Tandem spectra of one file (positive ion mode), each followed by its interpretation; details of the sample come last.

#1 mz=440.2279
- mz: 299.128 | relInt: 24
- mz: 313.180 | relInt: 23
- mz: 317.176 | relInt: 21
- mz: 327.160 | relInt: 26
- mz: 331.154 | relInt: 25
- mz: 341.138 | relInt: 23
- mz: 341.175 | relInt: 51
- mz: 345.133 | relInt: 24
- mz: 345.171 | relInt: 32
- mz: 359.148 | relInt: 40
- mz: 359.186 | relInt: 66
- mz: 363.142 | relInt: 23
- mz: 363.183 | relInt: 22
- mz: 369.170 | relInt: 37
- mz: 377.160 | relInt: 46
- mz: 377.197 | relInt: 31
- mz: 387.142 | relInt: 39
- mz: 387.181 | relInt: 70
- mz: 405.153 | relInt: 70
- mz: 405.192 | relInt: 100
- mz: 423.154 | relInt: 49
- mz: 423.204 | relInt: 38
Ion C22H34NO8+, likely [M+NH4]+ of C22H30O8; structure open. tR 392 s.
Annotated peaks: 313.180 C20H25O3+ | 317.176 C19H25O4+ | 327.160 C20H23O4+ | 331.154 C19H23O5+ | 341.175 C21H25O4+ (loss of CH9NO4) | 345.171 C20H25O5+ (loss of C2H9NO3) | 359.186 C21H27O5+ (loss of CH7NO3) | 363.183 C20H27O6+ (loss of C2H7NO2) | 369.170 C22H25O5+ (loss of H9NO3) | 377.160 C20H25O7+ (loss of C2H9NO) | 377.197 C21H29O6+ (loss of CH5NO2) | 387.181 C22H27O6+ (loss of 2 H2O + NH3) | 405.192 C22H29O7+ (loss of H2O + NH3)

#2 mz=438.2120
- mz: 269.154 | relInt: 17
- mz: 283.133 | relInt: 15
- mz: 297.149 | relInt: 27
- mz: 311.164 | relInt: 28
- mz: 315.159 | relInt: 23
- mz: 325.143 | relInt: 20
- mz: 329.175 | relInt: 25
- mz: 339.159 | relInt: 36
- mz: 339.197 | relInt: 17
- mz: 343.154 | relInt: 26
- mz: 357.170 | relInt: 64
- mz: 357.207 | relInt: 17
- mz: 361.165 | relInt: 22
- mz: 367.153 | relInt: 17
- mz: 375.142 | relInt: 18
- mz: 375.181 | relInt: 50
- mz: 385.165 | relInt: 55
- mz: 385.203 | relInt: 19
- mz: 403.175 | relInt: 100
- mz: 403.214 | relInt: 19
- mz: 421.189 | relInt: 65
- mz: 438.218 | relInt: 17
Ion C22H32NO8+, likely [M+NH4]+ of C22H28O8; structure open. tR 392 s.
Annotated peaks: 269.154 C18H21O2+ | 297.149 C19H21O3+ | 311.164 C20H23O3+ | 315.159 C19H23O4+ | 325.143 C20H21O4+ | 329.175 C20H25O4+ | 339.159 C21H23O4+ (loss of CH9NO4) | 343.154 C20H23O5+ (loss of C2H9NO3) | 357.170 C21H25O5+ (loss of CH7NO3) | 361.165 C20H25O6+ (loss of C2H7NO2) | 375.181 C21H27O6+ (loss of CH5NO2) | 385.165 C22H25O6+ (loss of 2 H2O + NH3) | 403.175 C22H27O7+ (loss of H2O + NH3) | 421.189 C22H29O8+ (loss of NH3) | 438.218 C22H32NO8+ (precursor)

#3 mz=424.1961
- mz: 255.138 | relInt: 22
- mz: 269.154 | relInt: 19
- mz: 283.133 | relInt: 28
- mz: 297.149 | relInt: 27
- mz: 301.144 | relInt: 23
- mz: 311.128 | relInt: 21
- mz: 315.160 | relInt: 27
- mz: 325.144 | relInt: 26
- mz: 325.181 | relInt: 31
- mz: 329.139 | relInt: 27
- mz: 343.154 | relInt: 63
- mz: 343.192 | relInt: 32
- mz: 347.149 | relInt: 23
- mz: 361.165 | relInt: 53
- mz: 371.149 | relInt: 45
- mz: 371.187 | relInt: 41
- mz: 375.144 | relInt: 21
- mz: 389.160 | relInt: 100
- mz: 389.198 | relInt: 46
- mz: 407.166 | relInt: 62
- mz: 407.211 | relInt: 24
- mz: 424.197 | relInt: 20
Ion C21H30NO8+, likely [M+NH4]+ of C21H26O8; structure open. tR 393 s.
Annotated peaks: 255.138 C17H19O2+ | 269.154 C18H21O2+ | 283.133 C18H19O3+ | 297.149 C19H21O3+ | 301.144 C18H21O4+ | 311.128 C19H19O4+ | 315.160 C19H23O4+ | 325.144 C20H21O4+ (loss of CH9NO4) | 329.139 C19H21O5+ (loss of C2H9NO3) | 343.154 C20H23O5+ (loss of CH7NO3) | 347.149 C19H23O6+ (loss of C2H7NO2) | 361.165 C20H25O6+ (loss of CH5NO2) | 375.144 C20H23O7+ (loss of CH7NO) | 389.160 C21H25O7+ (loss of H2O + NH3) | 424.197 C21H30NO8+ (precursor)

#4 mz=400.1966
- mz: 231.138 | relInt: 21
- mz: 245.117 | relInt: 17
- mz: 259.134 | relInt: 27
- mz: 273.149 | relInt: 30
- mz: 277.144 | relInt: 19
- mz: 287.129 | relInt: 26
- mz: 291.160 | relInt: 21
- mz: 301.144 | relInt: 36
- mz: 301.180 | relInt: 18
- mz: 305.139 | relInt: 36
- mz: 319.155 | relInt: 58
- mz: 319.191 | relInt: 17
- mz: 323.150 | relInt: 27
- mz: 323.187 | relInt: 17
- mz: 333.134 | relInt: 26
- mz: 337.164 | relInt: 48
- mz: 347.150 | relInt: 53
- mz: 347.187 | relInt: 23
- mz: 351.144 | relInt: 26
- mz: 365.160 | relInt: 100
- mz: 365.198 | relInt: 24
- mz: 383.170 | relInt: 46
Ion C19H30NO8+, likely [M+NH4]+ of C19H26O8; structure open. tR 393 s.
Annotated peaks: 231.138 C15H19O2+ | 259.134 C16H19O3+ | 273.149 C17H21O3+ | 277.144 C16H21O4+ | 287.129 C17H19O4+ | 291.160 C17H23O4+ | 301.144 C18H21O4+ (loss of CH9NO4) | 305.139 C17H21O5+ (loss of C2H9NO3) | 319.155 C18H23O5+ (loss of CH7NO3) | 323.150 C17H23O6+ (loss of C2H7NO2) | 323.187 C18H27O5+ (loss of CH3NO3) | 333.134 C18H21O6+ (loss of CH9NO2) | 347.150 C19H23O6+ (loss of 2 H2O + NH3) | 365.160 C19H25O7+ (loss of H2O + NH3)

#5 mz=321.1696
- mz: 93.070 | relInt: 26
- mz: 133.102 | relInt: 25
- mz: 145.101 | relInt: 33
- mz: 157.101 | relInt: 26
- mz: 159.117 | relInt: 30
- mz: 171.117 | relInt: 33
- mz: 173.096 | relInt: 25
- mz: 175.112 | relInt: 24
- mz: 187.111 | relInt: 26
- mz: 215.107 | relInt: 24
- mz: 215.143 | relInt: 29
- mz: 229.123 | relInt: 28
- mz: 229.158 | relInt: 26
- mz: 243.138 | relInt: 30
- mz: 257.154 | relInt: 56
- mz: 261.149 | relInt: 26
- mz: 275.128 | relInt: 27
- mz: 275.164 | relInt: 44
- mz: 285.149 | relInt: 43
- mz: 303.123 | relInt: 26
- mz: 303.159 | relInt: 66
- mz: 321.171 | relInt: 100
Composition C18H25O5+; not identified further. tR 393 s.
Annotated peaks: 93.070 C7H9+ | 133.102 C10H13+ | 159.117 C12H15+ | 171.117 C13H15+ | 175.112 C12H15O+ | 187.111 C13H15O+ | 215.107 C14H15O2+ | 215.143 C15H19O+ | 229.123 C15H17O2+ (loss of C3H8O3) | 243.138 C16H19O2+ (loss of C2H6O3) | 257.154 C17H21O2+ (loss of CH2O2 + H2O) | 261.149 C16H21O3+ (loss of C2H4O2) | 275.128 C16H19O4+ (loss of C2H6O) | 275.164 C17H23O3+ (loss of CH2O2) | 285.149 C18H21O3+ (loss of 2 H2O) | 303.159 C18H23O4+ (loss of H2O) | 321.171 C18H25O5+ (precursor)

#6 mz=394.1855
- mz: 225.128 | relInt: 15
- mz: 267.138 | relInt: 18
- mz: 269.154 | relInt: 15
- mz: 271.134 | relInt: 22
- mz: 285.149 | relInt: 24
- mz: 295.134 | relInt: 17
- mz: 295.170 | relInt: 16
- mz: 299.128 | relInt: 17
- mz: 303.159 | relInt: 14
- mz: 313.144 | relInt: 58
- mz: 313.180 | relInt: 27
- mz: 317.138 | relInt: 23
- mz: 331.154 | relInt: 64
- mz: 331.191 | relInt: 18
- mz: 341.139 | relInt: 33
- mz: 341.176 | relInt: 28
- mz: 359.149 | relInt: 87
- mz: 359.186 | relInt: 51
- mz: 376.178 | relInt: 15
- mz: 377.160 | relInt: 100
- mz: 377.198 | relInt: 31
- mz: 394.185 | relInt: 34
Composition C20H28NO7+; not identified further. tR 393 s.
Annotated peaks: 225.128 C16H17O+ | 267.138 C18H19O2+ | 269.154 C18H21O2+ | 271.134 C17H19O3+ | 285.149 C18H21O3+ | 295.134 C19H19O3+ (loss of CH9NO4) | 299.128 C18H19O4+ (loss of C2H9NO3) | 303.159 C18H23O4+ (loss of C2H5NO3) | 313.144 C19H21O4+ (loss of CH7NO3) | 317.138 C18H21O5+ (loss of C2H7NO2) | 331.154 C19H23O5+ (loss of CH5NO2) | 341.139 C20H21O5+ (loss of 2 H2O + NH3) | 359.149 C20H23O6+ (loss of H2O + NH3) | 376.178 C20H26NO6+ (loss of H2O) | 377.160 C20H25O7+ (loss of NH3) | 394.185 C20H28NO7+ (precursor)

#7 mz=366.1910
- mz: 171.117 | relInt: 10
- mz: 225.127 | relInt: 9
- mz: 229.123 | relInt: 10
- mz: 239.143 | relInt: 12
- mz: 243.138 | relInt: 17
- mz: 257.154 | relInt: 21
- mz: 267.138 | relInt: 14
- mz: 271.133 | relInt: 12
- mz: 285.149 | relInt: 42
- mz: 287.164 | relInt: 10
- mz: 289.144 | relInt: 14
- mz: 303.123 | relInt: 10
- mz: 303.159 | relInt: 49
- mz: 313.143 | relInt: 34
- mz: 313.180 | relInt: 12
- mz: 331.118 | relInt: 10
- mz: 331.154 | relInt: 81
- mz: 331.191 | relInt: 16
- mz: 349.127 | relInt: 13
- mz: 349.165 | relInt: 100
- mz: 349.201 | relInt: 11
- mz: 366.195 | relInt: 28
Composition C19H28NO6+; not identified further. tR 394 s.
Annotated peaks: 171.117 C13H15+ | 229.123 C15H17O2+ | 239.143 C17H19O+ | 243.138 C16H19O2+ | 257.154 C17H21O2+ | 267.138 C18H19O2+ (loss of CH9NO4) | 271.133 C17H19O3+ (loss of C2H9NO3) | 285.149 C18H21O3+ (loss of CH7NO3) | 287.164 C18H23O3+ (loss of CH5NO3) | 289.144 C17H21O4+ (loss of C2H7NO2) | 303.123 C17H19O5+ (loss of C2H9NO) | 303.159 C18H23O4+ (loss of CH5NO2) | 313.143 C19H21O4+ (loss of 2 H2O + NH3) | 331.154 C19H23O5+ (loss of H2O + NH3) | 349.165 C19H25O6+ (loss of NH3) | 366.195 C19H28NO6+ (precursor)

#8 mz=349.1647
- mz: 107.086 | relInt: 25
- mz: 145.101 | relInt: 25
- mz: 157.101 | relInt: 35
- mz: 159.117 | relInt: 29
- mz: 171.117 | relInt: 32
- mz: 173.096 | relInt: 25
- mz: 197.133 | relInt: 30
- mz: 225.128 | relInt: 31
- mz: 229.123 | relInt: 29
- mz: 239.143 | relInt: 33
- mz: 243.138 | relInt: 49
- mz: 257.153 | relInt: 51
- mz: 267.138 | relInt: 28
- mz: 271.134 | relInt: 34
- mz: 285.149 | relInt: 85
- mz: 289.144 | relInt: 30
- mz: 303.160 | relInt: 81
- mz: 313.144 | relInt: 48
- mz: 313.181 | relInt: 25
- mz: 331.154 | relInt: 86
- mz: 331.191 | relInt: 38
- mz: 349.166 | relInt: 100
Composition C19H25O6+; not identified further. tR 394 s.
Annotated peaks: 107.086 C8H11+ | 159.117 C12H15+ | 171.117 C13H15+ | 197.133 C15H17+ | 225.128 C16H17O+ | 229.123 C15H17O2+ | 239.143 C17H19O+ | 243.138 C16H19O2+ | 267.138 C18H19O2+ (loss of CH6O4) | 271.134 C17H19O3+ (loss of C2H6O3) | 285.149 C18H21O3+ (loss of CH2O2 + H2O) | 289.144 C17H21O4+ (loss of C2H4O2) | 303.160 C18H23O4+ (loss of CH2O2) | 313.144 C19H21O4+ (loss of 2 H2O) | 331.154 C19H23O5+ (loss of H2O) | 349.166 C19H25O6+ (precursor)

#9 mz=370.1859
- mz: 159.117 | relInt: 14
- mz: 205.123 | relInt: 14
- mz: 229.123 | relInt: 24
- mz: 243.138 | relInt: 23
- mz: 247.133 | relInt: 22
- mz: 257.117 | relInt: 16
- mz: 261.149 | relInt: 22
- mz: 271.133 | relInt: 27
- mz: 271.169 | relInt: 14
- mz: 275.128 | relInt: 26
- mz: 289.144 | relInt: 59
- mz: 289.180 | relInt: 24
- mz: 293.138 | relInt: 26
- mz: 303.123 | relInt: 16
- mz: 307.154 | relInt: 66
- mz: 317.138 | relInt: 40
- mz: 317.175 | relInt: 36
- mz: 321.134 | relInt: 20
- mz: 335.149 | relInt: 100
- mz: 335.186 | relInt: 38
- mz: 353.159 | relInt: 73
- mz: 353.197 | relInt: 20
Ion C18H28NO7+, likely [M+NH4]+ of C18H24O7; structure open. tR 394 s.
Annotated peaks: 159.117 C12H15+ | 205.123 C13H17O2+ | 229.123 C15H17O2+ | 243.138 C16H19O2+ | 247.133 C15H19O3+ | 257.117 C16H17O3+ | 261.149 C16H21O3+ | 271.133 C17H19O3+ (loss of CH9NO4) | 275.128 C16H19O4+ (loss of C2H9NO3) | 289.144 C17H21O4+ (loss of CH7NO3) | 293.138 C16H21O5+ (loss of C2H7NO2) | 303.123 C17H19O5+ (loss of CH9NO2) | 307.154 C17H23O5+ (loss of CH5NO2) | 321.134 C17H21O6+ (loss of CH7NO) | 335.149 C18H23O6+ (loss of H2O + NH3)

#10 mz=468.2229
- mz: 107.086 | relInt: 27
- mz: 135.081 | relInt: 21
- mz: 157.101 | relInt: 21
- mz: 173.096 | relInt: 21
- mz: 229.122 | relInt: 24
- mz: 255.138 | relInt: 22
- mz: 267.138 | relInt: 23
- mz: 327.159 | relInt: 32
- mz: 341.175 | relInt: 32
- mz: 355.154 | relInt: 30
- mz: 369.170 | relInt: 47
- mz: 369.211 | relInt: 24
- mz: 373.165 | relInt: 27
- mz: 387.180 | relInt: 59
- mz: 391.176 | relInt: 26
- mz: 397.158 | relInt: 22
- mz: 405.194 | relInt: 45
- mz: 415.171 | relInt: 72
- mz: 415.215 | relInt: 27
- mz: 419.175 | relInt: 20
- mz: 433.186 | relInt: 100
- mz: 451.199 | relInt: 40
Ion C23H34NO9+, likely [M+NH4]+ of C23H30O9; structure open. tR 395 s.
Annotated peaks: 107.086 C8H11+ | 135.081 C9H11O+ | 229.122 C15H17O2+ | 255.138 C17H19O2+ | 327.159 C20H23O4+ | 341.175 C21H25O4+ | 355.154 C21H23O5+ | 369.170 C22H25O5+ (loss of CH9NO4) | 373.165 C21H25O6+ (loss of C2H9NO3) | 391.176 C21H27O7+ (loss of C2H7NO2) | 433.186 C23H29O8+ (loss of H2O + NH3) | 451.199 C23H31O9+ (loss of NH3)

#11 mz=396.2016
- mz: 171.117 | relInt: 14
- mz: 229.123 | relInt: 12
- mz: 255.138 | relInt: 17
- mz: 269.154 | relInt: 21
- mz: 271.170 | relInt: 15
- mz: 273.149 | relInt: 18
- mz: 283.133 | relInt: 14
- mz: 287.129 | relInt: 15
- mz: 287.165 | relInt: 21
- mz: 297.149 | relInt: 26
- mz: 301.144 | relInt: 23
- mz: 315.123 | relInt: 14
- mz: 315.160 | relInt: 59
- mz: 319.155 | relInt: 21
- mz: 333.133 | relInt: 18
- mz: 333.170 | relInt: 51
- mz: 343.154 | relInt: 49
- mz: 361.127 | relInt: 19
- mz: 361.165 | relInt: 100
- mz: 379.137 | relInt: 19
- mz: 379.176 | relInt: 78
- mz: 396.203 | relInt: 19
Ion C20H30NO7+, likely [M+NH4]+ of C20H26O7; structure open. tR 395 s.
Annotated peaks: 171.117 C13H15+ | 229.123 C15H17O2+ | 269.154 C18H21O2+ | 271.170 C18H23O2+ | 273.149 C17H21O3+ | 283.133 C18H19O3+ | 287.129 C17H19O4+ | 287.165 C18H23O3+ | 297.149 C19H21O3+ (loss of CH9NO4) | 301.144 C18H21O4+ (loss of C2H9NO3) | 315.123 C18H19O5+ (loss of C2H11NO2) | 315.160 C19H23O4+ (loss of CH7NO3) | 319.155 C18H23O5+ (loss of C2H7NO2) | 333.170 C19H25O5+ (loss of CH5NO2) | 343.154 C20H23O5+ (loss of 2 H2O + NH3) | 361.165 C20H25O6+ (loss of H2O + NH3) | 379.176 C20H27O7+ (loss of NH3) | 396.203 C20H30NO7+ (precursor)

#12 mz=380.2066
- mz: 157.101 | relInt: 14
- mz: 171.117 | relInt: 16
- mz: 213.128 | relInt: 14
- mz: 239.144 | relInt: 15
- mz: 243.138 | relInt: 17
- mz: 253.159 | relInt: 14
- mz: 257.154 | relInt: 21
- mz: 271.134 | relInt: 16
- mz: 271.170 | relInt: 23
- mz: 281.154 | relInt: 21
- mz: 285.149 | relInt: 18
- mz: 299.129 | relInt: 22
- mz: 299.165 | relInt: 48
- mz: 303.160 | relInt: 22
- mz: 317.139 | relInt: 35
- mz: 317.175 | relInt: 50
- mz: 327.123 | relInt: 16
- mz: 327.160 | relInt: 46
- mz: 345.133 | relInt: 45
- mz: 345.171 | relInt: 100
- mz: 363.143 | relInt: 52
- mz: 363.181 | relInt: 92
Ion C20H30NO6+, likely [M+NH4]+ of C20H26O6; structure open. tR 396 s.
Annotated peaks: 171.117 C13H15+ | 213.128 C15H17O+ | 239.144 C17H19O+ | 257.154 C17H21O2+ | 271.134 C17H19O3+ | 271.170 C18H23O2+ | 281.154 C19H21O2+ (loss of CH9NO4) | 285.149 C18H21O3+ (loss of C2H9NO3) | 299.129 C18H19O4+ (loss of C2H11NO2) | 299.165 C19H23O3+ (loss of CH7NO3) | 303.160 C18H23O4+ (loss of C2H7NO2) | 317.139 C18H21O5+ (loss of C2H9NO) | 317.175 C19H25O4+ (loss of CH5NO2) | 327.160 C20H23O4+ (loss of 2 H2O + NH3) | 345.171 C20H25O5+ (loss of H2O + NH3) | 363.181 C20H27O6+ (loss of NH3)

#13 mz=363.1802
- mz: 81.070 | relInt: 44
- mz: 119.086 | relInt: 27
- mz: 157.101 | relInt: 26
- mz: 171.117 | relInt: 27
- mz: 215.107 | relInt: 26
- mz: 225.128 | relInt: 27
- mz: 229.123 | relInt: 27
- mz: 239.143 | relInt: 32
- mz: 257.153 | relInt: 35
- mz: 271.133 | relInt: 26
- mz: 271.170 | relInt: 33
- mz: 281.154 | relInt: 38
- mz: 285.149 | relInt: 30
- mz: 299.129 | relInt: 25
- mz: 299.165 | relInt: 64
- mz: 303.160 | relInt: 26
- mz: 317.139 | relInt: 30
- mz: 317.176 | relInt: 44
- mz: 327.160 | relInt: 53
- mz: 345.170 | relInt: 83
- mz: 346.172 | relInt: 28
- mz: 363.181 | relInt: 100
Composition C20H27O6+; not identified further. tR 396 s.
Annotated peaks: 81.070 C6H9+ | 119.086 C9H11+ | 171.117 C13H15+ | 215.107 C14H15O2+ | 225.128 C16H17O+ | 229.123 C15H17O2+ | 239.143 C17H19O+ | 271.133 C17H19O3+ (loss of C3H8O3) | 271.170 C18H23O2+ (loss of C2H4O4) | 281.154 C19H21O2+ (loss of CH6O4) | 285.149 C18H21O3+ (loss of C2H6O3) | 299.129 C18H19O4+ (loss of C2H8O2) | 299.165 C19H23O3+ (loss of CH2O2 + H2O) | 303.160 C18H23O4+ (loss of C2H4O2) | 317.139 C18H21O5+ (loss of C2H6O) | 317.176 C19H25O4+ (loss of CH2O2) | 327.160 C20H23O4+ (loss of 2 H2O) | 345.170 C20H25O5+ (loss of H2O) | 363.181 C20H27O6+ (precursor)

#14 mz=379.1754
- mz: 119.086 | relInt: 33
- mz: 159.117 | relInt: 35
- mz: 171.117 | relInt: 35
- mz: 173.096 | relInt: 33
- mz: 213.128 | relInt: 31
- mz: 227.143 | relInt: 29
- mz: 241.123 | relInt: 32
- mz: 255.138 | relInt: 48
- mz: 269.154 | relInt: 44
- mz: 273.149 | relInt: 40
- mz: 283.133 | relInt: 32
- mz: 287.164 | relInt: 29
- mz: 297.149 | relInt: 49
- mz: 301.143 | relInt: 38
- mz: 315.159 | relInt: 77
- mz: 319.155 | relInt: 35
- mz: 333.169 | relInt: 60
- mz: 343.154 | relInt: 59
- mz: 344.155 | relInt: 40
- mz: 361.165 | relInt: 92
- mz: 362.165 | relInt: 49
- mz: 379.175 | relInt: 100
Ion C20H27O7+, likely [M+H]+ of C20H26O7; structure open. tR 396 s.
Annotated peaks: 119.086 C9H11+ | 159.117 C12H15+ | 171.117 C13H15+ | 213.128 C15H17O+ | 227.143 C16H19O+ | 241.123 C16H17O2+ | 269.154 C18H21O2+ | 273.149 C17H21O3+ | 283.133 C18H19O3+ (loss of C2H8O4) | 287.164 C18H23O3+ (loss of C2H4O4) | 297.149 C19H21O3+ (loss of CH6O4) | 319.155 C18H23O5+ (loss of C2H4O2) | 361.165 C20H25O6+ (loss of H2O) | 379.175 C20H27O7+ (precursor)

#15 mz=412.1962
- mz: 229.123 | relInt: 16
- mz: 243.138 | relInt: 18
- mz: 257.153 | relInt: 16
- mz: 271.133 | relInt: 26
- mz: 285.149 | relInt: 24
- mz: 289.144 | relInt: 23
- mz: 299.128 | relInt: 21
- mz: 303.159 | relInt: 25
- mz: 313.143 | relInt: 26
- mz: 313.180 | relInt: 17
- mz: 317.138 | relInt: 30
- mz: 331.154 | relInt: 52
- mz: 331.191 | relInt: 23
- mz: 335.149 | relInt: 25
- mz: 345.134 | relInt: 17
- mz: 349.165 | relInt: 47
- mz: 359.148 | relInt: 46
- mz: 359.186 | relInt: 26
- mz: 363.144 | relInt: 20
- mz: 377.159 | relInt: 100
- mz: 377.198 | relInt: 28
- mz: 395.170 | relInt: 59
Ion C20H30NO8+, likely [M+NH4]+ of C20H26O8; structure open. tR 397 s.
Annotated peaks: 229.123 C15H17O2+ | 243.138 C16H19O2+ | 271.133 C17H19O3+ | 285.149 C18H21O3+ | 289.144 C17H21O4+ | 299.128 C18H19O4+ | 303.159 C18H23O4+ | 317.138 C18H21O5+ (loss of C2H9NO3) | 345.134 C19H21O6+ (loss of CH9NO2) | 349.165 C19H25O6+ (loss of CH5NO2) | 363.144 C19H23O7+ (loss of CH7NO) | 377.159 C20H25O7+ (loss of H2O + NH3)

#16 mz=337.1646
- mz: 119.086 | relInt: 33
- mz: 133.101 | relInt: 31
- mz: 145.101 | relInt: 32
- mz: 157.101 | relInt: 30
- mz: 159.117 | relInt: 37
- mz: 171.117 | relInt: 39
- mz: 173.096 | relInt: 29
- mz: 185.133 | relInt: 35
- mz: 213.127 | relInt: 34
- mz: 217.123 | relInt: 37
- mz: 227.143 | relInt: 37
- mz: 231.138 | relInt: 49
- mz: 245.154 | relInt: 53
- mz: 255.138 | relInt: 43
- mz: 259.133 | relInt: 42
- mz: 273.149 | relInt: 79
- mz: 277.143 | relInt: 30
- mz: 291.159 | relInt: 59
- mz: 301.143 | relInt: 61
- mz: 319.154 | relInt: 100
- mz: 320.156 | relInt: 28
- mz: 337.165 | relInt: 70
Composition C18H25O6+; not identified further. tR 397 s.
Annotated peaks: 119.086 C9H11+ | 133.101 C10H13+ | 159.117 C12H15+ | 171.117 C13H15+ | 185.133 C14H17+ | 213.127 C15H17O+ | 217.123 C14H17O2+ | 227.143 C16H19O+ | 231.138 C15H19O2+ | 245.154 C16H21O2+ (loss of C2H4O4) | 259.133 C16H19O3+ (loss of C2H6O3) | 273.149 C17H21O3+ (loss of CH2O2 + H2O) | 277.143 C16H21O4+ (loss of C2H4O2) | 291.159 C17H23O4+ (loss of CH2O2) | 301.143 C18H21O4+ (loss of 2 H2O) | 319.154 C18H23O5+ (loss of H2O) | 337.165 C18H25O6+ (precursor)

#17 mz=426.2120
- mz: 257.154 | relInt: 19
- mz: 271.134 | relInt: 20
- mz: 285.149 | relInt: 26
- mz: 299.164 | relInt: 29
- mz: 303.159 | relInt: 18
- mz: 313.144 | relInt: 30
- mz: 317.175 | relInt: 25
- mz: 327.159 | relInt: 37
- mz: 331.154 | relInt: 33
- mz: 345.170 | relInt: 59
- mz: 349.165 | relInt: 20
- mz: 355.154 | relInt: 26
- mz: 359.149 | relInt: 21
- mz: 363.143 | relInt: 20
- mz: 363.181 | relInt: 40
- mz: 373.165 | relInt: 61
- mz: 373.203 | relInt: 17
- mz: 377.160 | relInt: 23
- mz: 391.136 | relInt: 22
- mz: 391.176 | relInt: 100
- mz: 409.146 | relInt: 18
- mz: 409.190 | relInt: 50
Ion C21H32NO8+, likely [M+NH4]+ of C21H28O8; structure open. tR 397 s.
Annotated peaks: 257.154 C17H21O2+ | 285.149 C18H21O3+ | 299.164 C19H23O3+ | 303.159 C18H23O4+ | 313.144 C19H21O4+ | 317.175 C19H25O4+ | 327.159 C20H23O4+ (loss of CH9NO4) | 331.154 C19H23O5+ (loss of C2H9NO3) | 345.170 C20H25O5+ (loss of CH7NO3) | 349.165 C19H25O6+ (loss of C2H7NO2) | 355.154 C21H23O5+ (loss of H9NO3) | 359.149 C20H23O6+ (loss of CH9NO2) | 363.181 C20H27O6+ (loss of CH5NO2) | 373.165 C21H25O6+ (loss of 2 H2O + NH3) | 377.160 C20H25O7+ (loss of CH7NO) | 391.176 C21H27O7+ (loss of H2O + NH3)

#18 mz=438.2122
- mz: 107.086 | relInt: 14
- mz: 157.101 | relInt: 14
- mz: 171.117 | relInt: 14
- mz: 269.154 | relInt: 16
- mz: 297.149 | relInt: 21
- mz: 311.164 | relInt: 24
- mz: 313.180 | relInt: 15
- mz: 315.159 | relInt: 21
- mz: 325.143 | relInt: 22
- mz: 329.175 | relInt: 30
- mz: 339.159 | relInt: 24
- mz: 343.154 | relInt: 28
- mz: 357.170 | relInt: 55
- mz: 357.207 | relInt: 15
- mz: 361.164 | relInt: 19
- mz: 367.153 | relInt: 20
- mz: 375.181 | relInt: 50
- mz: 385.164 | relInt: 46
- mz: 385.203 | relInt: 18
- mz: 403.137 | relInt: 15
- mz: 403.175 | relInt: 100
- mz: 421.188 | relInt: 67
Ion C22H32NO8+, likely [M+NH4]+ of C22H28O8; structure open. tR 398 s.
Annotated peaks: 107.086 C8H11+ | 171.117 C13H15+ | 269.154 C18H21O2+ | 297.149 C19H21O3+ | 311.164 C20H23O3+ | 313.180 C20H25O3+ | 315.159 C19H23O4+ | 325.143 C20H21O4+ | 329.175 C20H25O4+ | 343.154 C20H23O5+ (loss of C2H9NO3) | 357.170 C21H25O5+ (loss of CH7NO3) | 375.181 C21H27O6+ (loss of CH5NO2) | 403.175 C22H27O7+ (loss of H2O + NH3) | 421.188 C22H29O8+ (loss of NH3)

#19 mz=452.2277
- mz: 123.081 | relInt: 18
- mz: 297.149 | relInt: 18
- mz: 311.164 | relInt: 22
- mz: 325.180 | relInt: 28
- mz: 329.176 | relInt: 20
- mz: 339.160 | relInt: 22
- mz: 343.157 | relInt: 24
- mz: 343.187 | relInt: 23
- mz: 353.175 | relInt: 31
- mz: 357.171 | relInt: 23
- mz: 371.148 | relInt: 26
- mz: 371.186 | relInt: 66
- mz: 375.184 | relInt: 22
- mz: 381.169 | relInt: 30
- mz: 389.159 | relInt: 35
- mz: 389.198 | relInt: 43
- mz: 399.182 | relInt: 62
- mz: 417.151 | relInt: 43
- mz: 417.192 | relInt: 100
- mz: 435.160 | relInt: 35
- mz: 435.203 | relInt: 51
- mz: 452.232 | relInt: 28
Ion C23H34NO8+, likely [M+NH4]+ of C23H30O8; structure open. tR 398 s.
Annotated peaks: 123.081 C8H11O+ | 325.180 C21H25O3+ | 329.176 C20H25O4+ | 339.160 C21H23O4+ | 353.175 C22H25O4+ (loss of CH9NO4) | 357.171 C21H25O5+ (loss of C2H9NO3) | 371.186 C22H27O5+ (loss of CH7NO3) | 389.198 C22H29O6+ (loss of CH5NO2) | 399.182 C23H27O6+ (loss of 2 H2O + NH3) | 417.192 C23H29O7+ (loss of H2O + NH3) | 435.203 C23H31O8+ (loss of NH3) | 452.232 C23H34NO8+ (precursor)

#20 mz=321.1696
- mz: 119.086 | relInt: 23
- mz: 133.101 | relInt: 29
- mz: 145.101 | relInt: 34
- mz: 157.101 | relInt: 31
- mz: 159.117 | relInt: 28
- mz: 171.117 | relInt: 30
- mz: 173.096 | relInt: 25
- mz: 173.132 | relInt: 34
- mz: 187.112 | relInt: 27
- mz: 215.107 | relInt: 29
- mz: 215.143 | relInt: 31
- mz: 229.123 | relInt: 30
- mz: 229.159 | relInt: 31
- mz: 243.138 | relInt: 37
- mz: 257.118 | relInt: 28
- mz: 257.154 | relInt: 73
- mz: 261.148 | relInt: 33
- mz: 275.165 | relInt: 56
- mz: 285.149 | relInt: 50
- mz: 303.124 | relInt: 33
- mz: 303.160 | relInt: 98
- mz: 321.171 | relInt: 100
Composition C18H25O5+; not identified further. tR 399 s.
Annotated peaks: 119.086 C9H11+ | 133.101 C10H13+ | 159.117 C12H15+ | 171.117 C13H15+ | 173.132 C13H17+ | 187.112 C13H15O+ | 215.107 C14H15O2+ | 215.143 C15H19O+ | 229.123 C15H17O2+ (loss of C3H8O3) | 229.159 C16H21O+ (loss of C2H4O4) | 243.138 C16H19O2+ (loss of C2H6O3) | 257.118 C16H17O3+ (loss of C2H8O2) | 257.154 C17H21O2+ (loss of CH2O2 + H2O) | 275.165 C17H23O3+ (loss of CH2O2) | 285.149 C18H21O3+ (loss of 2 H2O) | 303.160 C18H23O4+ (loss of H2O) | 321.171 C18H25O5+ (precursor)

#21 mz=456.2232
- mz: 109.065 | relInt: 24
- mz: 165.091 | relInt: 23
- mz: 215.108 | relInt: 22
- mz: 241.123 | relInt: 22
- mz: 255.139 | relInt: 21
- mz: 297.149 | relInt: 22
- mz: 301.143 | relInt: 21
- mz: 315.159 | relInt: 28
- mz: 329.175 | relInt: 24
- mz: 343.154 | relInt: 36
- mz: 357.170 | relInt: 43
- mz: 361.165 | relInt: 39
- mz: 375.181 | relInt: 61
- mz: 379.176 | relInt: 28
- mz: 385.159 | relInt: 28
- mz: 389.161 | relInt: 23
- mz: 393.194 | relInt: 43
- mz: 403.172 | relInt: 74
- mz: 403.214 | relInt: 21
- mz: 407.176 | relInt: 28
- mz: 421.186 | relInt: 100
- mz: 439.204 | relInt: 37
Ion C22H34NO9+, likely [M+NH4]+ of C22H30O9; structure open. tR 399 s.
Annotated peaks: 109.065 C7H9O+ | 165.091 C10H13O2+ | 215.108 C14H15O2+ | 241.123 C16H17O2+ | 297.149 C19H21O3+ | 329.175 C20H25O4+ | 343.154 C20H23O5+ | 357.170 C21H25O5+ (loss of CH9NO4) | 361.165 C20H25O6+ (loss of C2H9NO3) | 375.181 C21H27O6+ (loss of CH7NO3) | 379.176 C20H27O7+ (loss of C2H7NO2) | 389.161 C21H25O7+ (loss of CH9NO2) | 421.186 C22H29O8+ (loss of H2O + NH3)

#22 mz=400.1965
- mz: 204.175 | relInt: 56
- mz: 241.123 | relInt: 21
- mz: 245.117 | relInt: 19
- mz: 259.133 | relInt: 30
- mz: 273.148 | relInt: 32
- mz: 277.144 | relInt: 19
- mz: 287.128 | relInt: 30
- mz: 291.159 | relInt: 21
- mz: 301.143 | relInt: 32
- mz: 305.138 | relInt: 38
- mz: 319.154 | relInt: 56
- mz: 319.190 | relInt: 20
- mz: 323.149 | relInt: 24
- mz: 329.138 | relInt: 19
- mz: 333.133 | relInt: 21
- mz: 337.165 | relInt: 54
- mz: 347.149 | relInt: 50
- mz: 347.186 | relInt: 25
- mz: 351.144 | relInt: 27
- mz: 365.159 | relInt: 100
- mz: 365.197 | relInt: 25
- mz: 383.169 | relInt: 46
Composition C19H30NO8+; not identified further. tR 399 s.
Annotated peaks: 204.175 C14H22N+ | 241.123 C16H17O2+ | 259.133 C16H19O3+ | 273.148 C17H21O3+ | 277.144 C16H21O4+ | 287.128 C17H19O4+ | 291.159 C17H23O4+ | 301.143 C18H21O4+ (loss of CH9NO4) | 305.138 C17H21O5+ (loss of C2H9NO3) | 319.154 C18H23O5+ (loss of CH7NO3) | 323.149 C17H23O6+ (loss of C2H7NO2) | 333.133 C18H21O6+ (loss of CH9NO2) | 337.165 C18H25O6+ (loss of CH5NO2) | 365.159 C19H25O7+ (loss of H2O + NH3)

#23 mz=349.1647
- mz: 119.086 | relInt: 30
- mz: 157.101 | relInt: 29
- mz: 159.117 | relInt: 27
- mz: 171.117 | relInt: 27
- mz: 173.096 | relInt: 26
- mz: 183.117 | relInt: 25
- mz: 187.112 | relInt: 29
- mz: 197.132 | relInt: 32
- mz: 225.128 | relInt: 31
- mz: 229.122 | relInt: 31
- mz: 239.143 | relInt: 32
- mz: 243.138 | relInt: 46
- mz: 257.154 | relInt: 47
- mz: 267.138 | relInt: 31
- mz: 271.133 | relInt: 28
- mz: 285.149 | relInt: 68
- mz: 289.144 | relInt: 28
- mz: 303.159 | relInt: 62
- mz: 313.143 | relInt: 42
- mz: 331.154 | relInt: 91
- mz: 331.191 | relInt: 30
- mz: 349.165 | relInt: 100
Composition C19H25O6+; not identified further. tR 400 s.
Annotated peaks: 119.086 C9H11+ | 159.117 C12H15+ | 171.117 C13H15+ | 183.117 C14H15+ | 187.112 C13H15O+ | 197.132 C15H17+ | 225.128 C16H17O+ | 239.143 C17H19O+ | 243.138 C16H19O2+ | 257.154 C17H21O2+ (loss of C2H4O4) | 267.138 C18H19O2+ (loss of CH6O4) | 271.133 C17H19O3+ (loss of C2H6O3) | 285.149 C18H21O3+ (loss of CH2O2 + H2O) | 289.144 C17H21O4+ (loss of C2H4O2) | 303.159 C18H23O4+ (loss of CH2O2) | 313.143 C19H21O4+ (loss of 2 H2O) | 331.154 C19H23O5+ (loss of H2O) | 349.165 C19H25O6+ (precursor)

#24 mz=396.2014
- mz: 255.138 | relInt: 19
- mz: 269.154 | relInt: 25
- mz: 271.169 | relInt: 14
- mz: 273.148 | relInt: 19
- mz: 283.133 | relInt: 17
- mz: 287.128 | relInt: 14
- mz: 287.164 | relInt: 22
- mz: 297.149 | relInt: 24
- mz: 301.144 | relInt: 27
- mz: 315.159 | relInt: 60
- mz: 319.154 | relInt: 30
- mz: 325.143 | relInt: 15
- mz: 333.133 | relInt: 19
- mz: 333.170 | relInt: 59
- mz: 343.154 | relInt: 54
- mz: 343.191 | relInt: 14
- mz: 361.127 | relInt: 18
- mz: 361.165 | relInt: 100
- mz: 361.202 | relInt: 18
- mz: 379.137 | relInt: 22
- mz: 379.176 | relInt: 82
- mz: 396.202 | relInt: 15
Ion C20H30NO7+, likely [M+NH4]+ of C20H26O7; structure open. tR 401 s.
Annotated peaks: 255.138 C17H19O2+ | 269.154 C18H21O2+ | 271.169 C18H23O2+ | 283.133 C18H19O3+ | 287.128 C17H19O4+ | 287.164 C18H23O3+ | 297.149 C19H21O3+ (loss of CH9NO4) | 301.144 C18H21O4+ (loss of C2H9NO3) | 315.159 C19H23O4+ (loss of CH7NO3) | 319.154 C18H23O5+ (loss of C2H7NO2) | 333.170 C19H25O5+ (loss of CH5NO2) | 361.165 C20H25O6+ (loss of H2O + NH3) | 379.176 C20H27O7+ (loss of NH3) | 396.202 C20H30NO7+ (precursor)

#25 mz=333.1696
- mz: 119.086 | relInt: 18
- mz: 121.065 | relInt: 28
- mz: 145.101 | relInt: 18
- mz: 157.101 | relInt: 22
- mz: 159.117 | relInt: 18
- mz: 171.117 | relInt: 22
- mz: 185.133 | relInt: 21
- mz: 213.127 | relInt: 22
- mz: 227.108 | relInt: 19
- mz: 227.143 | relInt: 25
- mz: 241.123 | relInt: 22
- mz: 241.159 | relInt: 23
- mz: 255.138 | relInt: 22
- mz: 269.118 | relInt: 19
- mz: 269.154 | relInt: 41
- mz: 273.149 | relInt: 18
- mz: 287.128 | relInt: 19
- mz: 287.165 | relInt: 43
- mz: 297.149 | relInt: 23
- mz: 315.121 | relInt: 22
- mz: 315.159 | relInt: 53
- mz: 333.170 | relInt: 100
Composition C19H25O5+; not identified further. tR 402 s.
Annotated peaks: 119.086 C9H11+ | 121.065 C8H9O+ | 159.117 C12H15+ | 171.117 C13H15+ | 185.133 C14H17+ | 213.127 C15H17O+ | 227.108 C15H15O2+ | 227.143 C16H19O+ | 241.123 C16H17O2+ (loss of C3H8O3) | 241.159 C17H21O+ (loss of C2H4O4) | 255.138 C17H19O2+ (loss of C2H6O3) | 269.118 C17H17O3+ (loss of C2H8O2) | 269.154 C18H21O2+ (loss of CH2O2 + H2O) | 273.149 C17H21O3+ (loss of C2H4O2) | 287.128 C17H19O4+ (loss of C2H6O) | 287.165 C18H23O3+ (loss of CH2O2) | 297.149 C19H21O3+ (loss of 2 H2O) | 315.159 C19H23O4+ (loss of H2O) | 333.170 C19H25O5+ (precursor)

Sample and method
Source given for the study: environmental samples
Acquired on: Q Exactive
Preparation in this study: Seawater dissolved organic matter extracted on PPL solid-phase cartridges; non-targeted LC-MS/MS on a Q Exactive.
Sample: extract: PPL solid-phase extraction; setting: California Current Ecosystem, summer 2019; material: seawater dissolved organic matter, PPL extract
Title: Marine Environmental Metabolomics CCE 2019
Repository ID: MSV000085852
